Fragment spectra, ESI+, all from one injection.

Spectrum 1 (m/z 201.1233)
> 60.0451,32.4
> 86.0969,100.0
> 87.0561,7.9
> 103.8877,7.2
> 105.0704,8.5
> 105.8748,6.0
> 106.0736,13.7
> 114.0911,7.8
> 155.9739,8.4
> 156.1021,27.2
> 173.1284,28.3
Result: Composition C9H17N2O3+; not identified further. Confidence 1.00. Retention 2.3 min.
Chance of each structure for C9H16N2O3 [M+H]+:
CC(C)CC1N=C(O)C(CO)N=C1O 0.13
other 0.87
Fragment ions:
m/z 60.0451 C2H6NO+ (C7H11NO2 lost)
m/z 86.0969 C5H12N+ (C4H5NO3 lost)
m/z 87.0561 C3H7N2O+ (C6H10O2 lost)
m/z 105.0704 C8H9+ (CH8N2O3 lost)
m/z 114.0911 C6H12NO+ (C3H5NO2 lost)
m/z 156.1021 C8H14NO2+ (CH3NO lost)
m/z 173.1284 C8H17N2O2+ (CO lost)

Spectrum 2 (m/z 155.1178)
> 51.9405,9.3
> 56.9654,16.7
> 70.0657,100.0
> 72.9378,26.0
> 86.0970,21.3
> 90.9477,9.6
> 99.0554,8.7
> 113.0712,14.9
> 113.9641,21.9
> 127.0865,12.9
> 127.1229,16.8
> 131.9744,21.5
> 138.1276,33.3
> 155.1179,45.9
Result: Composition C8H15N2O+; not identified further. Confidence 0.99. Retention 2.2 min.
Fragment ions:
m/z 70.0657 C4H8N+ (C4H7NO lost)
m/z 86.0970 C5H12N+ (C3H3NO lost)
m/z 99.0554 C4H7N2O+ (C4H8 lost)
m/z 113.0712 C5H9N2O+ (C3H6 lost)
m/z 127.0865 C6H11N2O+ (C2H4 lost)
m/z 127.1229 C7H15N2+ (CO lost)
m/z 155.1179 C8H15N2O+ precursor

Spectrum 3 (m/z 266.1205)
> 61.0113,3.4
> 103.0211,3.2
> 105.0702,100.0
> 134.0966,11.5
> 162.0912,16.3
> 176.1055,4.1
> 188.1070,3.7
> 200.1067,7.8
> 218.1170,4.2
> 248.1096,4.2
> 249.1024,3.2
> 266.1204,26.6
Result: Tentative composition C14H20NO2S+. Confidence 0.51. Retention 2.3 min.
Fragment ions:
m/z 105.0702 C8H9+ (C6H11NO2S lost)
m/z 134.0966 C9H12N+ (C5H8O2S lost)
m/z 162.0912 C10H12NO+ (C4H8OS lost)
m/z 200.1067 C13H14NO+ (CH6OS lost)
m/z 218.1170 C13H16NO2+ (CH4S lost)
m/z 248.1096 C14H18NOS+ (H2O lost)
m/z 266.1204 C14H20NO2S+ precursor

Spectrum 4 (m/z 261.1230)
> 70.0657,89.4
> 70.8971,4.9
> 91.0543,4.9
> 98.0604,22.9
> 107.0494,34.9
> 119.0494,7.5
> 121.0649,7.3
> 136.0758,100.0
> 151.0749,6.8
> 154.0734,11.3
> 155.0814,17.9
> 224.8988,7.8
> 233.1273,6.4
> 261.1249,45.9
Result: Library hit: cyclo(tyrosyl-prolyl); C14H16N2O3; [M+H]+; O=C1C(Cc2ccc(O)cc2)N=C(O)C2CCCN12. Compound class: Organic acids and derivatives > Carboxylic acids and derivatives. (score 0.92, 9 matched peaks). Retention 2.2 min.
Fragment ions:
m/z 70.0657 C4H8N+ pyrrolinium (proline/pyrrolidine immonium)
m/z 98.0604 C5H8NO+ (C9H9NO2 lost)
m/z 107.0494 C7H7O+ hydroxybenzyl
m/z 119.0494 C8H7O+ (C6H10N2O2 lost)
m/z 136.0758 C8H10NO+ tyrosine immonium
m/z 154.0734 C7H10N2O2+•
m/z 155.0814 C7H11N2O2+ (C7H6O lost)
m/z 261.1249 C14H17N2O3+ precursor

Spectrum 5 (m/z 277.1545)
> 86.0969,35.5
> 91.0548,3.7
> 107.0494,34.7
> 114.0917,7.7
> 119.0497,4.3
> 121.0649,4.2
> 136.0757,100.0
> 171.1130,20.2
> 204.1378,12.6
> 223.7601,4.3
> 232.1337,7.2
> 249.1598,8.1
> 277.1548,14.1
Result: Putatively Cyclo(Tyr-Leu) (C15H20N2O3, [M+H]+): C1(=O)NC(Cc2ccc(O)cc2)C(=O)NC1CC(C)C Regioisomers cannot be ruled out by MS2. Class: Carboxylic acids and derivatives. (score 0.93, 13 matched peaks). Retention 2.2 min.
Fragment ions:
m/z 86.0969 C5H12N+ (C10H9NO3 lost)
m/z 91.0548 C7H7+ (C8H14N2O3 lost)
m/z 107.0494 C7H7O+ (C8H14N2O2 lost)
m/z 114.0917 C6H12NO+ (C9H9NO2 lost)
m/z 119.0497 C8H7O+ (C7H14N2O2 lost)
m/z 121.0649 C8H9O+ (C7H12N2O2 lost)
m/z 136.0757 C8H10NO+ (C7H11NO2 lost)
m/z 171.1130 C8H15N2O2+ (C7H6O lost)
m/z 204.1378 C13H18NO+ (C2H3NO2 lost)
m/z 232.1337 C14H18NO2+ (CH3NO lost)
m/z 249.1598 C14H21N2O2+ (CO lost)
m/z 277.1548 C15H21N2O3+ precursor

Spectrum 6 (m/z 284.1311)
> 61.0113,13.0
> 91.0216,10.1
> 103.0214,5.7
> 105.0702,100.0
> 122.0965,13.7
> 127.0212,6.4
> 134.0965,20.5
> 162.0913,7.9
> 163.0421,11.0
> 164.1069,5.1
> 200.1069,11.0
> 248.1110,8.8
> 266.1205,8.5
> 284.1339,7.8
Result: Likely formula C14H21NO3S ([M+H]+, ion C14H22NO3S+). Confidence 0.85. Retention 2.2 min.
Fragment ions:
m/z 61.0113 C2H5S+
m/z 91.0216 C3H7OS+ (C11H15NO2 lost)
m/z 103.0214 C4H7OS+ (C10H15NO2 lost)
m/z 105.0702 C8H9+ (C6H13NO3S lost)
m/z 122.0965 C8H12N+ (C6H10O3S lost)
m/z 127.0212 C6H7OS+ (C8H15NO2 lost)
m/z 134.0965 C9H12N+ (C5H10O3S lost)
m/z 162.0913 C10H12NO+ (C4H10O2S lost)
m/z 163.0421 C6H11O3S+ (C8H11N lost)
m/z 164.1069 C10H14NO+ (C4H8O2S lost)
m/z 200.1069 C13H14NO+ (CH8O2S lost)
m/z 248.1110 C14H18NOS+ (2 H2O lost)
m/z 266.1205 C14H20NO2S+ (H2O lost)
m/z 284.1339 C14H22NO3S+ precursor

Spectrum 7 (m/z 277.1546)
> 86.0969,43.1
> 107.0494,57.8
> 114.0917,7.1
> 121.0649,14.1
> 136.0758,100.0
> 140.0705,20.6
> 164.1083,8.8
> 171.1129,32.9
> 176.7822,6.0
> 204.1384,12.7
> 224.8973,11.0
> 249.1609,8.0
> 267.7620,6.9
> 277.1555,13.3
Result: Level 3: C15H20N2O3 | [M+H]+ | Cyclo(Tyr-Leu) or isomer | CC(C)CC1NC(=O)C(Cc2ccc(O)cc2)NC1=O. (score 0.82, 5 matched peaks). Retention 2.3 min.
Fragment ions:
m/z 86.0969 C5H12N+ (C10H9NO3 lost)
m/z 107.0494 C7H7O+ (C8H14N2O2 lost)
m/z 136.0758 C8H10NO+ (C7H11NO2 lost)
m/z 171.1129 C8H15N2O2+ (C7H6O lost)
m/z 204.1384 C13H18NO+ (C2H3NO2 lost)
m/z 277.1555 C15H21N2O3+ precursor

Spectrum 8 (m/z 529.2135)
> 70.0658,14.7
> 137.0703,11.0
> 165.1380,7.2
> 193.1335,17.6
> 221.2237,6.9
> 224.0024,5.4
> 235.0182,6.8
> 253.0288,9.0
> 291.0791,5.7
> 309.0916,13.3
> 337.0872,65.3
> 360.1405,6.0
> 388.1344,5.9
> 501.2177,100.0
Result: Unknown. Retention 2.2 min.

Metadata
Organism or sample type: Escherichia coli
MS platform: Q Exactive HF
Preparation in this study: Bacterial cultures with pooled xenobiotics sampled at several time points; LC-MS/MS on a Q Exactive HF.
Method: Q Exactive HF
Time: time point 8
Title: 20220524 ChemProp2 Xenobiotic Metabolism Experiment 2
